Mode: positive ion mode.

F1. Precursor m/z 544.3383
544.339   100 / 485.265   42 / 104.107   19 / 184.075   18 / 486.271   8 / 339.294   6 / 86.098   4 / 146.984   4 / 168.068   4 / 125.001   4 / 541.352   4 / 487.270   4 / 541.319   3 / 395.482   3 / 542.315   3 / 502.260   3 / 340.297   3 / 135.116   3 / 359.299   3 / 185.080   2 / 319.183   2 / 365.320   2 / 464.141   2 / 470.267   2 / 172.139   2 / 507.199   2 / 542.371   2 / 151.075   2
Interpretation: Fragment formulas: 485.265 C23H43NaO7P+, 104.107 C5H14NO+, 86.098 C5H12N+. Likely formula C26H52NO7P ([M+Na]+, ion C26H52NNaO7P+). Likely class: Glycerophospholipids. Estimated probability 0.93. RT 8.0 min.

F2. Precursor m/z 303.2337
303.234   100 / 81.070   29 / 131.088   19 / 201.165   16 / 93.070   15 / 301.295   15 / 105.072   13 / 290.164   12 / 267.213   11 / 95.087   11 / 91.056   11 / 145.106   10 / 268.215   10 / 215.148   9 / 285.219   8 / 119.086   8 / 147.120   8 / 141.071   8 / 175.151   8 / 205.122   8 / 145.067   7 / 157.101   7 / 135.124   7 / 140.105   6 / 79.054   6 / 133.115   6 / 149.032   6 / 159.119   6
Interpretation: Peaks explained: 131.088 C10H11+, 81.070 C6H9+. Ion formula C20H31O2+; adduct and structure open. Estimated probability 0.99. RT 7.9 min.

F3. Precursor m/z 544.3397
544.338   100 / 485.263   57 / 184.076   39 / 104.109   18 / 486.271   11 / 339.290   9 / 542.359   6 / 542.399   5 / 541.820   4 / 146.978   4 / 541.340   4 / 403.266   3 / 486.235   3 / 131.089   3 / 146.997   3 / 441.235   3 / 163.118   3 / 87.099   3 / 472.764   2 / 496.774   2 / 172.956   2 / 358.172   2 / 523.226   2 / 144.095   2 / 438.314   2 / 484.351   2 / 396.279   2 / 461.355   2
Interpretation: Assigned ions: 485.263 C23H43NaO7P+, 104.109 C5H14NO+. Likely formula C26H52NO7P ([M+Na]+, ion C26H52NNaO7P+). Likely class: Glycerophospholipids. Estimated probability 0.93. RT 7.9 min.

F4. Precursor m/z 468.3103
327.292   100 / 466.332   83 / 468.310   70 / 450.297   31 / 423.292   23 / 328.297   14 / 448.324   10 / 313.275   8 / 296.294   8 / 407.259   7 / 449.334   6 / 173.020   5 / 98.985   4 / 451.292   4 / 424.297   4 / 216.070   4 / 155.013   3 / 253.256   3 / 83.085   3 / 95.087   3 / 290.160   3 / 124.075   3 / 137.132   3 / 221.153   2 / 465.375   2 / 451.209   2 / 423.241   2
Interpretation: Peaks explained: 450.297 C22H45NO6P+, 423.292 C21H44O6P+, 327.292 C20H39O3+. LPE 17:0, C22H46NO7P, [M+H]+; lysophosphatidylethanolamine by its class-specific fragments. RT 7.9 min.

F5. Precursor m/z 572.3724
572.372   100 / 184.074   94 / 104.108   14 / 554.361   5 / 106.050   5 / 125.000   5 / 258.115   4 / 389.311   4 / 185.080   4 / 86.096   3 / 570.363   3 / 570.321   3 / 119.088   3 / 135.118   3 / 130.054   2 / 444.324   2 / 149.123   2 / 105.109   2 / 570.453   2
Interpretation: Main product ions: 554.361 C30H53NO6P+, 258.115 C15H16NO3+, 184.074 C5H15NO4P+, 125.000 C2H6O4P+, 106.050 C3H8NO3+, 104.108 C5H14NO+. lysophosphatidylcholine; LPC 22:4; C30H54NO7P; [M+H]+. RT 8.0 min.

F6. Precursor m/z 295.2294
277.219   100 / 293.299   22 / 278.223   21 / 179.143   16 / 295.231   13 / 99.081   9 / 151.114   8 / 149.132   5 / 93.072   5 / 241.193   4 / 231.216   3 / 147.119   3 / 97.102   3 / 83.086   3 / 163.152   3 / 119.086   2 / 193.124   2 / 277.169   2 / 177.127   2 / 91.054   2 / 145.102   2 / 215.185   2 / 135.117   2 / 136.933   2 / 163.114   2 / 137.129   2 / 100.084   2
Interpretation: Fragment formulas: 277.219 C18H29O2+, 179.143 C12H19O+, 151.114 C10H15O+, 99.081 C6H11O+. Likely formula C18H30O3 ([M+H]+, ion C18H31O3+). Estimated probability 0.88. RT 7.9 min.

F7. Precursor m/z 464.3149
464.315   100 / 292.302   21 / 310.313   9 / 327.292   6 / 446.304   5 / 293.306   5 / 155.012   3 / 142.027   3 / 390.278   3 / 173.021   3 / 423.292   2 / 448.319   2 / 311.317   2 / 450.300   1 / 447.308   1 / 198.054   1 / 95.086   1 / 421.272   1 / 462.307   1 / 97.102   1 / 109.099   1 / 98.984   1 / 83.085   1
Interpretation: Likely formula C23H46NO6P ([M+H]+, ion C23H47NO6P+). Likely class: Glycerophospholipids. Estimated probability 0.95. RT 8.0 min.
Ranked candidates for C23H46NO6P [M+H]+: CCCCCC=CCC=CCCCCCCCCNCCOP(=O)(O)OCC(O)CO (in silico), p=0.14; none of these, p=0.86

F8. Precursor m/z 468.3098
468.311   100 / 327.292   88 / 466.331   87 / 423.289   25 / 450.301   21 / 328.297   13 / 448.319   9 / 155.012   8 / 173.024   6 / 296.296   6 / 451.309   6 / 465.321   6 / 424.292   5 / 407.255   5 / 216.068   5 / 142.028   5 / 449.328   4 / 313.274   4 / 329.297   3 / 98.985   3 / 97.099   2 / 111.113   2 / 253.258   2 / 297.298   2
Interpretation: Fragment formulas: 450.301 C22H45NO6P+, 423.289 C21H44O6P+, 407.255 C20H40O6P+, 327.292 C20H39O3+, 296.296 C19H38NO+, 155.012 C3H8O5P+. Level 3: LPE 17:0 | C22H46NO7P | [M+H]+. RT 7.9 min.

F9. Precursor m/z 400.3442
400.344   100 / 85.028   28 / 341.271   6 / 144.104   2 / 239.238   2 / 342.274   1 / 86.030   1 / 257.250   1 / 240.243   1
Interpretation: Assigned ions: 341.271 C20H37O4+, 144.104 C7H14NO2+, 85.028 C4H5O2+. Fragments are those of a acylcarnitine. Mass fits CAR 16:0, C23H45NO4, as [M+H]+. RT 8.0 min.

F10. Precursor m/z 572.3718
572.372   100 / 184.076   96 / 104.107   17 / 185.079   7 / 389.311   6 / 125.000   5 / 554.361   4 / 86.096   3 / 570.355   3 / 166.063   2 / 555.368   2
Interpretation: Peaks explained: 125.000 C2H6O4P+, 104.107 C5H14NO+. lysophosphatidylcholine; LPC 22:4; C30H54NO7P; [M+H]+. RT 8.0 min.

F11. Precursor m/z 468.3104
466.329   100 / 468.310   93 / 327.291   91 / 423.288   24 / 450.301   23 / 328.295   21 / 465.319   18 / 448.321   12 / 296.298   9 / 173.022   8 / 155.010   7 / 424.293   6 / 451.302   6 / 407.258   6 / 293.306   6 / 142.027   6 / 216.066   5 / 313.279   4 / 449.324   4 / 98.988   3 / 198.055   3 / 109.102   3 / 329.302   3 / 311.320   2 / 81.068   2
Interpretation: Main product ions: 450.301 C22H45NO6P+, 423.288 C21H44O6P+, 407.258 C20H40O6P+, 327.291 C20H39O3+, 296.298 C19H38NO+, 155.010 C3H8O5P+. lysophosphatidylethanolamine; LPE 17:0; C22H46NO7P; [M+H]+. RT 7.9 min.

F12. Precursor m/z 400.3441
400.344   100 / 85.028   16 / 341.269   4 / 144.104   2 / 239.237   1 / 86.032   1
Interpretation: Fragment formulas: 341.269 C20H37O4+, 85.028 C4H5O2+. CAR 16:0, C23H45NO4, [M+H]+; acylcarnitine by its class-specific fragments. RT 8.0 min.

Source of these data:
Source: Mus musculus
Mass spectrometer: maXis
Preparation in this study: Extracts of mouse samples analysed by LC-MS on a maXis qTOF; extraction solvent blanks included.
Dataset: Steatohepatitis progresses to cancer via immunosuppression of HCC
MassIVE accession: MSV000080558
